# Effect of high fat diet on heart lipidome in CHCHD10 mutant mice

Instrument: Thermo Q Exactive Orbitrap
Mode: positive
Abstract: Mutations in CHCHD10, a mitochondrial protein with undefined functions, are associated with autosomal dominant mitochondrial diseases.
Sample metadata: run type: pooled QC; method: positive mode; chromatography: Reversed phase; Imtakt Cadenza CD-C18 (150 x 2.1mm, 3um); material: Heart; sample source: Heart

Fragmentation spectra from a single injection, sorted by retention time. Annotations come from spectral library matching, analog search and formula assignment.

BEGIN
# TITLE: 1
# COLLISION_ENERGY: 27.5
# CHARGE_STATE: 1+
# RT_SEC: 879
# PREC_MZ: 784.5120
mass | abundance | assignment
643.4678 | 639 | C36H68O7P+
621.4881 | 156 | C41H65O4+
599.5043 | 269 | C39H67O4+
313.2731 | 475 | C19H37O3+
203.1790 | 125 | C15H23+
186.0777 | 125 | 
185.0766 | 185 | 
184.0730 | 1000 | 
164.0080 | 467 | 
120.9658 | 311 | 
95.0854 | 162 | C7H11+
83.0855 | 93 | C6H11+
81.0699 | 118 | C6H9+
57.0702 | 109 | C4H9+
END
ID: Lipid PS 36:4 (C42H74NO10P, [M+H]+); chains and positions are not fixed. Confidence 0.95.

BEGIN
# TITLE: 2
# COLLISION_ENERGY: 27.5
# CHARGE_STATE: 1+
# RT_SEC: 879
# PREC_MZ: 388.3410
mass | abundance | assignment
241.1797 | 25 | 
147.0649 | 1000 | C6H11O4+
133.0856 | 23 | 
129.0544 | 890 | C6H9O3+
111.0439 | 232 | C6H7O2+
101.0596 | 128 | C5H9O2+
89.0595 | 27 | 
71.0855 | 194 | C5H11+
57.0702 | 126 | C4H9+
END
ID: The ion is C22H46NO4+. Class: Fatty Acyls. Confidence 1.00.

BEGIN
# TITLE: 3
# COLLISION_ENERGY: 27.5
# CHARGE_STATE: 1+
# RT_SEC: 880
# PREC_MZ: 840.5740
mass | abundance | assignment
644.2238 | 39 | 
604.7877 | 45 | 
552.5188 | 41 | 
387.2873 | 548 | 
339.2885 | 915 | C21H39O3+
241.2666 | 37 | 
184.0730 | 1000 | 
109.1006 | 38 | 
96.9111 | 36 | 
95.0854 | 61 | C7H11+
93.0699 | 56 | C7H9+
83.0859 | 40 | C6H11+
81.0696 | 67 | C6H9+
67.0543 | 130 | C5H7+
END
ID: Lipid PS 40:4 (C46H82NO10P, [M+H]+); chains and positions are not fixed. Confidence 0.95.

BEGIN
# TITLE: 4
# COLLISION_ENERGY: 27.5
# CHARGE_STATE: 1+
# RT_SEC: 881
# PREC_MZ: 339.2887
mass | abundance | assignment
339.2889 | 1000 | C21H39O3+ precursor
149.1320 | 105 | C11H17+
135.1168 | 243 | C10H15+
121.1010 | 278 | C9H13+
109.1012 | 235 | C8H13+
97.1010 | 314 | C7H13+
95.0850 | 446 | C7H11+
83.0854 | 239 | C6H11+
81.0697 | 267 | C6H9+
71.0855 | 222 | C5H11+
69.0699 | 322 | C5H9+
67.0543 | 90 | C5H7+
57.0702 | 125 | C4H9+
57.0338 | 86 | C3H5O+
END
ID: The ion is C21H39O3+. Class: Glycerolipids. Possibly formed in the source. Confidence 1.00.

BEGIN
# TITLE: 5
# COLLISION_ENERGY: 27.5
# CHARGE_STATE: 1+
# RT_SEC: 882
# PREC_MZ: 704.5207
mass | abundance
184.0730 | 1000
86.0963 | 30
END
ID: Ion C38H75NO8P+, likely [M+H]+ of C38H74NO8P; structure open. Class: Glycerophospholipids. Confidence 0.96.

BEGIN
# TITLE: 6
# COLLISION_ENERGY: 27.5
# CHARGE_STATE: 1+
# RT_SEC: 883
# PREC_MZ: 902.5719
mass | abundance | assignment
625.5175 | 936 | 
339.2885 | 1000 | C21H39O3+
203.1790 | 162 | C15H23+
133.1010 | 124 | C10H13+
121.1011 | 153 | C9H13+
119.0852 | 146 | C9H11+
109.1010 | 125 | C8H13+
95.0854 | 275 | C7H11+
93.0697 | 136 | C7H9+
91.0541 | 115 | C7H7+
83.0854 | 131 | C6H11+
81.0698 | 193 | C6H9+
69.0699 | 133 | C5H9+
67.0543 | 149 | C5H7+
END
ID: Ion C47H85NO13P+, likely [M+NH4]+ of C47H81O13P; structure open. Class: Glycerophospholipids. Confidence 0.95.

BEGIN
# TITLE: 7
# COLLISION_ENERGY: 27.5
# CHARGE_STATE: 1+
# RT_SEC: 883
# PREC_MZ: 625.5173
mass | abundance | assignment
339.2888 | 1000 | C21H39O3+
135.1165 | 381 | C10H15+
121.1010 | 410 | C9H13+
119.0853 | 324 | C9H11+
109.1010 | 359 | C8H13+
97.1010 | 323 | C7H13+
95.0854 | 738 | C7H11+
93.0697 | 367 | C7H9+
91.0541 | 377 | C7H7+
83.0854 | 494 | C6H11+
81.0698 | 694 | C6H9+
79.0542 | 327 | C6H7+
69.0699 | 529 | C5H9+
67.0543 | 467 | C5H7+
END
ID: The ion is C41H69O4+. Class: Glycerolipids. Confidence 0.98.

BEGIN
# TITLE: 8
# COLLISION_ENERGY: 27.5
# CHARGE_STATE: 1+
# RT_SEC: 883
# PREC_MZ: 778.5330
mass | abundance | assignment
719.4534 | 50 | 
595.4692 | 465 | 
573.4849 | 186 | 
339.2860 | 31 | 
184.0730 | 1000 | 
146.9814 | 802 | C2H5NaO4P+
86.0962 | 227 | C5H12N+
81.0696 | 31 | 
74.9771 | 23 | 
61.0258 | 22 | 
END
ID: The ion is C42H78NNaO8P+. Class: Glycerophospholipids. Confidence 0.97.

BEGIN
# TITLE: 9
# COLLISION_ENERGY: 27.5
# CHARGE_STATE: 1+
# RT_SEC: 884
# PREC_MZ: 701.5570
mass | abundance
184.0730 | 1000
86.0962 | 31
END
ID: Ion C39H78N2O6P+, likely [M+H]+ of C39H77N2O6P; structure open. Class: Sphingolipids. Confidence 1.00.

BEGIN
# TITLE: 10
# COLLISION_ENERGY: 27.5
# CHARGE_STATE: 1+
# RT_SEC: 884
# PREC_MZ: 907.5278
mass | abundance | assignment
647.4980 | 106 | 
625.5161 | 46 | 
339.2876 | 62 | 
283.0182 | 1000 | C6H13NaO9P+
265.0075 | 44 | C6H11NaO8P+
184.0729 | 110 | 
95.0853 | 24 | 
END
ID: Ion C47H81NaO13P+, likely [M+Na]+ of C47H81O13P; structure open. Class: Glycerophospholipids. Confidence 0.98.

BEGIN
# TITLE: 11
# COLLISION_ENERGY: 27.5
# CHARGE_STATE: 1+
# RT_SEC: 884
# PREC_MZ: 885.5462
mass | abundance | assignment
625.5181 | 482 | 
339.2886 | 1000 | C21H39O3+
203.1790 | 147 | C15H23+
184.0731 | 165 | 
121.1009 | 161 | C9H13+
119.0852 | 134 | C9H11+
109.1009 | 152 | C8H13+
95.0854 | 304 | C7H11+
93.0697 | 159 | C7H9+
91.0540 | 137 | C7H7+
83.0852 | 177 | C6H11+
81.0697 | 170 | C6H9+
69.0699 | 139 | C5H9+
67.0544 | 164 | C5H7+
END
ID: Ion C47H82O13P+, likely [M+H]+ of C47H81O13P; structure open. Class: Glycerophospholipids. Confidence 0.97.

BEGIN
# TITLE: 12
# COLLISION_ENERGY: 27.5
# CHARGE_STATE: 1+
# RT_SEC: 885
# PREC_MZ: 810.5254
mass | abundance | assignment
625.5183 | 151 | C41H69O4+
339.2891 | 148 | C21H39O3+
203.1788 | 32 | 
187.0810 | 42 | 
186.0774 | 288 | 
185.0768 | 277 | 
184.0729 | 1000 | 
119.0856 | 43 | C9H11+
95.0855 | 70 | C7H11+
91.0541 | 43 | C7H7+
86.0963 | 68 | C5H12N+
83.0854 | 36 | 
81.0698 | 58 | C6H9+
67.0544 | 35 | 
END
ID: Ion C44H77NO10P+, likely [M+H]+ of C44H76NO10P; structure open. Class: Glycerophospholipids. Confidence 0.95.

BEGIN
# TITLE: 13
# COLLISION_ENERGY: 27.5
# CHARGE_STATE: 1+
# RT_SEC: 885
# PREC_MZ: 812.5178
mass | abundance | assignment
671.4980 | 455 | 
203.1794 | 279 | C15H23+
184.0731 | 1000 | 
133.1006 | 288 | C10H13+
121.1010 | 159 | C9H13+
119.0853 | 348 | C9H11+
107.0853 | 294 | C8H11+
105.0697 | 333 | C8H9+
95.0853 | 415 | C7H11+
93.0698 | 373 | C7H9+
91.0540 | 504 | C7H7+
81.0698 | 396 | C6H9+
79.0541 | 262 | C6H7+
67.0543 | 273 | C5H7+
END
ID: The ion is C47H75NO8P+. Class: Glycerophospholipids. Confidence 0.99.

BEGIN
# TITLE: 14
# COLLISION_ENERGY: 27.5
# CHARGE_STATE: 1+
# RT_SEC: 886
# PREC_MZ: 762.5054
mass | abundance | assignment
622.4904 | 791 | 
184.0730 | 1000 | 
135.1163 | 112 | C10H15+
131.0852 | 98 | C10H11+
121.1009 | 107 | C9H13+
119.0851 | 136 | C9H11+
109.1009 | 100 | C8H13+
95.0852 | 160 | C7H11+
93.0696 | 170 | C7H9+
91.0541 | 116 | C7H7+
81.0696 | 194 | C6H9+
79.0541 | 102 | C6H7+
69.0698 | 108 | C5H9+
67.0543 | 170 | C5H7+
END
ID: The ion is C43H73NO8P+. Class: Glycerophospholipids. Confidence 0.99.

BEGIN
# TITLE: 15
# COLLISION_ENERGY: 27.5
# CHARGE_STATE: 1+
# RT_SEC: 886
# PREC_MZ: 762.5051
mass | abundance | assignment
621.4858 | 922 | C41H65O4+
237.2211 | 97 | C16H29O+
184.0730 | 1000 | 
135.1165 | 147 | C10H15+
131.0852 | 173 | C10H11+
121.1008 | 188 | C9H13+
107.0853 | 119 | C8H11+
95.0853 | 166 | C7H11+
93.0698 | 182 | C7H9+
91.0540 | 158 | C7H7+
83.0854 | 158 | C6H11+
81.0699 | 243 | C6H9+
79.0542 | 142 | C6H7+
67.0543 | 180 | C5H7+
END
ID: The ion is C43H73NO8P+. Class: Glycerophospholipids. Confidence 1.00.

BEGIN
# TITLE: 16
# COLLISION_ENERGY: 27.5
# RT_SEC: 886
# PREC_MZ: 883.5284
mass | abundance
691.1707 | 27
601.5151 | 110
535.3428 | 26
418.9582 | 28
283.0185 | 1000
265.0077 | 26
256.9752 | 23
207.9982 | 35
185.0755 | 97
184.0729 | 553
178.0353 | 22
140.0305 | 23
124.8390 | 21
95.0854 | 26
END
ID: No confident match or formula.

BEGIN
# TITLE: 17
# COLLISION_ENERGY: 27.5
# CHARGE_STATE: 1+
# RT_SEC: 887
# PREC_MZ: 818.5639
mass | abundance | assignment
184.0731 | 1000 | 
162.9550 | 39 | 
86.0963 | 65 | C5H12N+
END
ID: The ion is C47H81NO8P+. Class: Glycerophospholipids. Confidence 0.94.

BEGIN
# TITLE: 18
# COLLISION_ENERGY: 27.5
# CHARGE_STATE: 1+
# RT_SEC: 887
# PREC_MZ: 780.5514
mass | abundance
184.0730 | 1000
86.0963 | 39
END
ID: Ion C44H79NO8P+, likely [M+H]+ of C44H78NO8P; structure open. Class: Glycerophospholipids. Confidence 1.00.

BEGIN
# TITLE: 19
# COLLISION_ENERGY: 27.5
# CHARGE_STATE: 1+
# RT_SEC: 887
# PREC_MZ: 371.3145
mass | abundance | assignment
147.0648 | 840 | C6H11O4+
129.0543 | 1000 | C6H9O3+
111.0438 | 348 | C6H7O2+
101.0595 | 271 | C5H9O2+
83.0489 | 25 | 
71.0855 | 243 | C5H11+
57.0702 | 164 | C4H9+ (piece *CCCC)
55.0545 | 22 | C4H7+
END
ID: Level 2: Di(2-ethylhexyl) adipate | C22H42O4 | [M+H]+ | CCCCC(CC)COC(=O)CCCCC(=O)OCC(CC)CCCC. (Fatty Acyls)

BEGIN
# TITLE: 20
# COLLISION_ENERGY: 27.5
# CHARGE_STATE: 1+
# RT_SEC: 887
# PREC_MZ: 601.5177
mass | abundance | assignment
601.5188 | 703 | C39H69O4+ precursor
149.1321 | 214 | C11H17+
135.1166 | 316 | C10H15+
123.1167 | 244 | C9H15+
121.1009 | 431 | C9H13+
109.1010 | 568 | C8H13+
107.0855 | 182 | C8H11+
97.1011 | 438 | C7H13+
95.0854 | 1000 | C7H11+
93.0698 | 209 | C7H9+
83.0855 | 516 | C6H11+
81.0698 | 926 | C6H9+
69.0699 | 384 | C5H9+
67.0543 | 699 | C5H7+
END
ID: The ion is C39H69O4+. Class: Glycerolipids. Confidence 0.99.

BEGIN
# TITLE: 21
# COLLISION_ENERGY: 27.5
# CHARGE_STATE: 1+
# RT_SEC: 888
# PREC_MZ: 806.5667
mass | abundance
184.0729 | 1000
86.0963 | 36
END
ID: Lipid PC 38:6 (C46H80NO8P, [M+H]+); chains and positions are not fixed. Confidence 0.96.

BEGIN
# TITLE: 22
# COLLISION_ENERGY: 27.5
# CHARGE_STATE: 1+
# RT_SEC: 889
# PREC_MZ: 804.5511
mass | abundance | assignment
184.0730 | 1000 | 
86.0963 | 43 | C5H12N+
END
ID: Level 3: PC 38:7 | C46H78NO8P | [M+H]+. Only the total of carbons and double bonds is known.

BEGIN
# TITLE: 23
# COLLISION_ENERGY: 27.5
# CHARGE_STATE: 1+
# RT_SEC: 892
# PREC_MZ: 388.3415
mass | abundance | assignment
147.0649 | 1000 | C6H11O4+
133.0856 | 29 | 
129.0544 | 845 | C6H9O3+
111.0440 | 190 | C6H7O2+
101.0595 | 160 | C5H9O2+
89.0595 | 35 | 
71.0856 | 201 | C5H11+
57.0702 | 124 | C4H9+
END
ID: The ion is C22H46NO4+. Class: Fatty Acyls. Confidence 1.00.

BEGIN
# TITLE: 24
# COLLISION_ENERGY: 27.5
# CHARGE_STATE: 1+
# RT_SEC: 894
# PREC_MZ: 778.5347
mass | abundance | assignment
778.5322 | 40 | C42H78NNaO8P+ precursor
719.4626 | 98 | C39H69NaO8P+ (loss of C3H9N)
595.4685 | 666 | 
573.4884 | 234 | C37H65O4+
465.2372 | 43 | C23H39NaO6P+
184.0731 | 235 | 
164.9919 | 21 | 
146.9815 | 1000 | C2H5NaO4P+
95.0855 | 31 | 
86.0964 | 358 | C5H12N+
81.0699 | 33 | 
END
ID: Ion C42H78NNaO8P+, likely [M+Na]+ of C42H78NO8P; structure open. Class: Glycerophospholipids. Confidence 0.94.

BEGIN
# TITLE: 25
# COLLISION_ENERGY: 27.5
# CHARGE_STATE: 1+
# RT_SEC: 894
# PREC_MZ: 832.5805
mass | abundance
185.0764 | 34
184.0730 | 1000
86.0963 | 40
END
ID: [M+H]+ of PC 40:7, C48H82NO8P (rule-based lipid annotation).

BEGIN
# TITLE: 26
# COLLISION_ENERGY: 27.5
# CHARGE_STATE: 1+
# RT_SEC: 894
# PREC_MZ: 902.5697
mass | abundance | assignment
625.5176 | 957 | 
339.2887 | 1000 | C21H39O3+
203.1792 | 160 | C15H23+
135.1165 | 112 | C10H15+
133.1007 | 112 | C10H13+
121.1010 | 132 | C9H13+
119.0854 | 132 | C9H11+
109.1011 | 133 | C8H13+
97.1011 | 126 | C7H13+
95.0854 | 199 | C7H11+
91.0540 | 123 | C7H7+
83.0854 | 122 | C6H11+
81.0698 | 227 | C6H9+
67.0544 | 173 | C5H7+
END
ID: Ion C47H85NO13P+, likely [M+NH4]+ of C47H81O13P; structure open. Class: Glycerophospholipids. Confidence 0.95.

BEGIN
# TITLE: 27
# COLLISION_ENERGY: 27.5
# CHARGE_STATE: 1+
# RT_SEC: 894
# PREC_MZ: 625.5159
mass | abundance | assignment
339.2888 | 1000 | C21H39O3+
121.1010 | 348 | C9H13+
119.0854 | 391 | C9H11+
109.1010 | 435 | C8H13+
97.1011 | 339 | C7H13+
95.0854 | 695 | C7H11+
93.0697 | 346 | C7H9+
91.0536 | 424 | C7H7+
83.0855 | 526 | C6H11+
81.0698 | 720 | C6H9+
79.0541 | 294 | C6H7+
69.0700 | 526 | C5H9+
67.0544 | 506 | C5H7+
55.0546 | 271 | C4H7+
END
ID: Ion C41H69O4+, likely [M+H-H2O]+ of C41H70O5; structure open. Class: Glycerolipids. Confidence 0.92.

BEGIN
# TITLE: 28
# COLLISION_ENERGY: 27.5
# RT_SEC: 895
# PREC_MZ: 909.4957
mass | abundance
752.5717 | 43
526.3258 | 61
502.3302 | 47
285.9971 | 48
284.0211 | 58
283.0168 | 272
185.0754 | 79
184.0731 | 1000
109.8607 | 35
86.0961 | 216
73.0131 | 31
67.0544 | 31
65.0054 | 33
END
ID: Unknown.

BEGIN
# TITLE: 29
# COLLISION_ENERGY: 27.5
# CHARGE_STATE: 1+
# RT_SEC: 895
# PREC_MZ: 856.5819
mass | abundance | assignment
184.0730 | 1000 | 
86.0963 | 41 | C5H12N+
END
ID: Lipid PC 42:9 (C50H82NO8P, [M+H]+); chains and positions are not fixed. Confidence 0.97.

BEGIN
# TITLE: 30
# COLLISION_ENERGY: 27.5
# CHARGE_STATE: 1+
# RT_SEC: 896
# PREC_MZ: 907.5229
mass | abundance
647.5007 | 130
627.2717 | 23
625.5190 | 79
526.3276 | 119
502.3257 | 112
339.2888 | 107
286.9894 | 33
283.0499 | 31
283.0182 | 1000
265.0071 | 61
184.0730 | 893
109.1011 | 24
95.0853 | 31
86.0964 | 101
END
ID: Not annotated.

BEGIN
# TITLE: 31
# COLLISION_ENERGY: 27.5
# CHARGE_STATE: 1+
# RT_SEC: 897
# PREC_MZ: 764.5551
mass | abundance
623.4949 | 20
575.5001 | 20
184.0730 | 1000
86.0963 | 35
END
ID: [M+H]+ of PC O-36:6, C44H78NO7P (rule-based lipid annotation).

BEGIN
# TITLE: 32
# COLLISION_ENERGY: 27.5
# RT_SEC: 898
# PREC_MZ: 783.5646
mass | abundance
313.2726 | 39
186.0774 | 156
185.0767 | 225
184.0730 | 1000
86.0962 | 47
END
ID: Unknown.

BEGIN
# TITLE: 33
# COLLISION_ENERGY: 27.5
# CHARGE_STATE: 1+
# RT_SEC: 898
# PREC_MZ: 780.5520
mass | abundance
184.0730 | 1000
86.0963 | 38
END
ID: Ion C44H79NO8P+, likely [M+H]+ of C44H78NO8P; structure open. Class: Glycerophospholipids. Confidence 1.00.
